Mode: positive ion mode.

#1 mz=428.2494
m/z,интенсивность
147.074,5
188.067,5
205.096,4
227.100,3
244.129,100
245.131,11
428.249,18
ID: C19H34N5O6+; most likely C19H33N5O6 as [M+H]+. No structure assigned. Class: Polypeptides. Retention time: 1.0 min.
Possible structures for C19H33N5O6 [M+H]+ (probability): CC(C)CC(NC(=O)C(C)N)C(=O)N1CCCC1C(=O)NC(CCC(N)=O)C(=O)O (in silico), p=0.13 | CCC(C)C(NC(=O)C(C)N)C(=O)N1CCCC1C(=O)NC(CCC(N)=O)C(=O)O (in silico), p=0.08 | something else, p=0.79
Assigned peaks: 188.067: C6H10N3O4+ | 244.129: C10H18N3O4+ (C9H16N2O2 lost) | 428.249: C19H34N5O6+ (precursor)

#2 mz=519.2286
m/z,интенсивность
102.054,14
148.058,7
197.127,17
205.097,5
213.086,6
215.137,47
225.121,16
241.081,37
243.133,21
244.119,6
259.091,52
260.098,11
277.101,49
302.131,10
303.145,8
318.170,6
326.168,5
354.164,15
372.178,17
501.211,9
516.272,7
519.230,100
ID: C21H35N4O11+; most likely C21H34N4O11 as [M+H]+. No structure assigned. Class: Polypeptides. Retention time: 1.1 min.
Assigned peaks: 102.054: C4H8NO2+ | 197.127: C10H17N2O2+ | 205.097: C11H13N2O2+ | 213.086: C9H13N2O4+ | 215.137: C10H19N2O3+ | 241.081: C10H13N2O5+ | 243.133: C11H19N2O4+ | 244.119: C11H18NO5+ | 259.091: C10H15N2O6+ | 260.098: C7H18NO9+ | 303.145: C14H23O7+ | 318.170: C18H24NO4+ | 326.168: C15H24N3O5+ (C6H11NO6 lost) | 354.164: C16H24N3O6+ (C5H11NO5 lost) | 372.178: C16H26N3O7+ (C5H9NO4 lost) | 519.230: C21H35N4O11+ (precursor)

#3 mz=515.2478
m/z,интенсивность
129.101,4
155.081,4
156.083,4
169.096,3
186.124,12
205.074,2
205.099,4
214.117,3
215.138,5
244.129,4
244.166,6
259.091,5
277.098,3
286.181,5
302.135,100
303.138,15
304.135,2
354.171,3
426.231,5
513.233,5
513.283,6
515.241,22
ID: C21H35N6O9+; most likely C21H34N6O9 as [M+H]+. No structure assigned. Retention time: 1.1 min.
Possible structures for C21H34N6O9 [M+H]+ (probability): CC(C)C(NC(=O)C(N)CC(N)=O)C(=O)N1CCCC1C(=O)NCC(=O)NC(CCC(=O)O)C(=O)O (in silico), p=0.13 | something else, p=0.87
Assigned peaks: 155.081: C7H11N2O2+ | 186.124: C8H16N3O2+ | 215.138: C10H19N2O3+ | 244.129: C10H18N3O4+ | 244.166: C11H22N3O3+ | 286.181: C18H24NO2+ | 515.241: C21H35N6O9+ (precursor)

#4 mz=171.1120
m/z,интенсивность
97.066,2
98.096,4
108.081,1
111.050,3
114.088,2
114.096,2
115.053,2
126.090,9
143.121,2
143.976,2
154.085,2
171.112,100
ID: Ion formula C8H15N2O2+; adduct and structure open. May be an in-source fragment. Retention time: 1.2 min.
Assigned peaks: 97.066: C6H9O+ (C2H6N2O lost) | 98.096: C6H12N+ (C2H3NO2 lost) | 108.081: C7H10N+ (CH5NO2 lost) | 126.090: C7H12NO+ (CH3NO lost) | 154.085: C8H12NO2+ (NH3 lost) | 171.112: C8H15N2O2+ (precursor)

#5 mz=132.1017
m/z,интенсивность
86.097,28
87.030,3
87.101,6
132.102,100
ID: C6H14NO2+; most likely C6H13NO2 as [M+H]+. No structure assigned. Class: Carboxylic acids and derivatives. Retention time: 1.3 min.
Possible structures for C6H13NO2 [M+H]+ (probability): Leucine, CC(C)CC(N)C(=O)O, p=0.10 | Isoleucine, CCC(C)C(N)C(=O)O, p=0.07 | N-Methylvaline, CNC(C(=O)O)C(C)C, p=0.04 | something else, p=0.79
Assigned peaks: 86.097: C5H12N+ (CH2O2 lost) | 132.102: C6H14NO2+ (precursor)

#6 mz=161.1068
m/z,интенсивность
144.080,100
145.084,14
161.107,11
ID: C10H13N2+; most likely C10H12N2 as [M+H]+. No structure assigned. Retention time: 1.4 min.
Possible structures for C10H12N2 [M+H]+ (probability): Tryptamine, NCCc1c[nH]c2ccccc12, p=0.37 | Anatabine, C1=CCC(c2cccnc2)NC1, p=0.04 | 1-methyl-3,4-dihydroisoquinolin-3-amine, CC1=NC(N)Cc2ccccc21, p=0.04 | something else, p=0.55
Assigned peaks: 144.080: C10H10N+ (NH3 lost) | 161.107: C10H13N2+ (precursor)

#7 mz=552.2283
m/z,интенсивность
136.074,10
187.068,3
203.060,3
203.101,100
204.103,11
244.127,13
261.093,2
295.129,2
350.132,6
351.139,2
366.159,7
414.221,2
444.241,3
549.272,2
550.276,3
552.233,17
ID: C24H34N5O10+; most likely C24H33N5O10 as [M+H]+. No structure assigned. Class: Polypeptides. Retention time: 1.6 min.
Possible structures for C24H33N5O10 [M+H]+ (probability): CC(N)C(=O)NC(CC(=O)O)C(=O)NC(Cc1ccc(O)cc1)C(=O)N1CCCC1C(=O)NC(CO)C(=O)O (in silico), p=0.13 | CC(NC(=O)C(N)CC(=O)O)C(=O)NC(Cc1ccc(O)cc1)C(=O)N1CCCC1C(=O)NC(CO)C(=O)O, p=0.09 | something else, p=0.78
Assigned peaks: 366.159: C12H24N5O8+ (C12H10O2 lost) | 552.233: C24H34N5O10+ (precursor)

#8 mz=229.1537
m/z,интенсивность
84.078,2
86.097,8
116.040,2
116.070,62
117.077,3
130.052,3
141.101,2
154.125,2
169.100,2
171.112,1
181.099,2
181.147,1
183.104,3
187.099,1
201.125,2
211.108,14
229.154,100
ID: C11H21N2O3+; most likely C11H20N2O3 as [M+H]+. No structure assigned. Class: Carboxylic acids and derivatives. Retention time: 1.6 min.
Possible structures for C11H20N2O3 [M+H]+ (probability): Leucylproline, CC(C)CC(N)C(=O)N1CCCC1C(=O)O, p=0.30 | H-Ile-Pro-OH, CCC(C)C(N)C(=O)N1CCCC1C(=O)O, p=0.15 | something else, p=0.55
Assigned peaks: 86.097: C5H12N+ (C6H9NO3 lost) | 116.070: C5H10NO2+ (C6H11NO lost) | 229.154: C11H21N2O3+ (precursor)

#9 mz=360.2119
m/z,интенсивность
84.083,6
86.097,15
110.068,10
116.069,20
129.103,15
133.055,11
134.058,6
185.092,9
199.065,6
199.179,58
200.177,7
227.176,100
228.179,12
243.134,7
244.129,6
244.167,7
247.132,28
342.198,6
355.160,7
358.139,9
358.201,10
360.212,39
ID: C16H30N3O6+; most likely C16H29N3O6 as [M+H]+. No structure assigned. Retention time: 1.6 min.
Possible structures for C16H29N3O6 [M+H]+ (probability): Leu-Leu-Asp, CC(C)CC(N)C(=O)NC(CC(C)C)C(=O)NC(CC(=O)O)C(=O)O, p=0.11 | Ile-Ile-Asp, CCC(C)C(N)C(=O)NC(C(=O)NC(CC(=O)O)C(=O)O)C(C)CC, p=0.10 | Leu-Ile-Asp, CCC(C)C(NC(=O)C(N)CC(C)C)C(=O)NC(CC(=O)O)C(=O)O, p=0.10 | Ile-Leu-Asp, CCC(C)C(N)C(=O)NC(CC(C)C)C(=O)NC(CC(=O)O)C(=O)O, p=0.10 | something else, p=0.59
Assigned peaks: 86.097: C5H12N+ | 116.069: C5H10NO2+ | 129.103: C6H13N2O+ | 185.092: C8H13N2O3+ (C8H17NO3 lost) | 199.179: C11H23N2O+ (C5H7NO5 lost) | 227.176: C12H23N2O2+ (C4H7NO4 lost) | 243.134: C11H19N2O4+ (C5H11NO2 lost) | 244.129: C10H18N3O4+ (C6H12O2 lost) | 244.167: C11H22N3O3+ (C5H8O3 lost) | 247.132: C15H19O3+ (CH11N3O3 lost) | 360.212: C16H30N3O6+ (precursor)

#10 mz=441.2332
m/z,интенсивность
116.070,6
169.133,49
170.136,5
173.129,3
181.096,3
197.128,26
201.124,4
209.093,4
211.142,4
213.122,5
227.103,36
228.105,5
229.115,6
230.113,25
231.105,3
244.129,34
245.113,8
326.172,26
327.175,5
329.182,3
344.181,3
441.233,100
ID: C20H33N4O7+; most likely C20H32N4O7 as [M+H]+. No structure assigned. Retention time: 1.7 min.
Possible structures for C20H32N4O7 [M+H]+ (probability): CC(C)C(NC(=O)C1CCCN1)C(=O)NC(CCC(=O)O)C(=O)N1CCCC1C(=O)O (in silico), p=0.14 | something else, p=0.86
Assigned peaks: 116.070: C5H10NO2+ | 169.133: C9H17N2O+ | 173.129: C8H17N2O2+ | 181.096: C9H13N2O2+ | 197.128: C10H17N2O2+ | 201.124: C9H17N2O3+ | 211.142: C11H19N2O2+ | 213.122: C10H17N2O3+ | 227.103: C10H15N2O4+ | 229.115: C5H17N4O6+ | 230.113: C9H16N3O4+ | 244.129: C10H18N3O4+ (C10H15NO3 lost) | 245.113: C10H17N2O5+ (C10H16N2O2 lost) | 326.172: C15H24N3O5+ (C5H9NO2 lost) | 344.181: C15H26N3O6+ (C5H7NO lost) | 441.233: C20H33N4O7+ (precursor)

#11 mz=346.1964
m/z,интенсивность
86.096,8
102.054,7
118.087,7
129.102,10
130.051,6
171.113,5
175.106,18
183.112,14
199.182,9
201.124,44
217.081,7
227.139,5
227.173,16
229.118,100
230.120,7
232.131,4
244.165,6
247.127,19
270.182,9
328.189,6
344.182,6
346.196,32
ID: C15H28N3O6+; most likely C15H27N3O6 as [M+H]+. No structure assigned. Retention time: 1.8 min.
Possible structures for C15H27N3O6 [M+H]+ (probability): Glu-Val-Val, CC(C)C(NC(=O)C(NC(=O)C(N)CCC(=O)O)C(C)C)C(=O)O, p=0.05 | Asp-Ile-Val, CCC(C)C(NC(=O)C(N)CC(=O)O)C(=O)NC(C(=O)O)C(C)C, p=0.05 | Val-Glu-Val, CC(C)C(N)C(=O)NC(CCC(=O)O)C(=O)NC(C(=O)O)C(C)C, p=0.04 | something else, p=0.86
Assigned peaks: 86.096: C5H12N+ | 102.054: C4H8NO2+ | 118.087: C5H12NO2+ | 129.102: C6H13N2O+ | 130.051: C5H8NO3+ | 171.113: C8H15N2O2+ (C7H13NO4 lost) | 175.106: C7H15N2O3+ (C8H13NO3 lost) | 183.112: C9H15N2O2+ (C6H13NO4 lost) | 199.182: C11H23N2O+ (C4H5NO5 lost) | 201.124: C9H17N2O3+ (C6H11NO3 lost) | 217.081: C8H13N2O5+ (C7H15NO lost) | 227.139: C11H19N2O3+ (C4H9NO3 lost) | 227.173: C12H23N2O2+ (C3H5NO4 lost) | 229.118: C10H17N2O4+ (C5H11NO2 lost) | 244.165: C11H22N3O3+ (C4H6O3 lost) | 247.127: C10H19N2O5+ (C5H9NO lost) | 270.182: C13H24N3O3+ (C2H4O3 lost) | 328.189: C15H26N3O5+ (H2O lost) | 346.196: C15H28N3O6+ (precursor)

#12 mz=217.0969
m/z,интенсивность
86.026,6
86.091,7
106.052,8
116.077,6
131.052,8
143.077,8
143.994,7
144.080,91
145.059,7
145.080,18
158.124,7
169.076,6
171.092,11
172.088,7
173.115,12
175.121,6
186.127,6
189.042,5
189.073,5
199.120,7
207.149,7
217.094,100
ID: C12H13N2O2+; most likely C12H12N2O2 as [M+H]+. No structure assigned. Retention time: 1.9 min.
Assigned peaks: 144.080: C10H10N+ (C2H3NO2 lost) | 169.076: C11H9N2+ (CH4O2 lost) | 171.092: C11H11N2+ (CH2O2 lost)

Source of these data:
Organism: Staphylococcus epidermidis
Instrument: maXis
Preparation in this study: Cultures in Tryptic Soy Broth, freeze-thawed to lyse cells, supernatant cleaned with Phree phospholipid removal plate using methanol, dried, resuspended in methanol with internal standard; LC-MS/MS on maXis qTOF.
Setting: healthy human skin isolate
Extract: methanol
Material: bacterial culture supernatant extract
Medium: Tryptic Soy Broth
Dataset: Staphylococcus healthy skin isolates
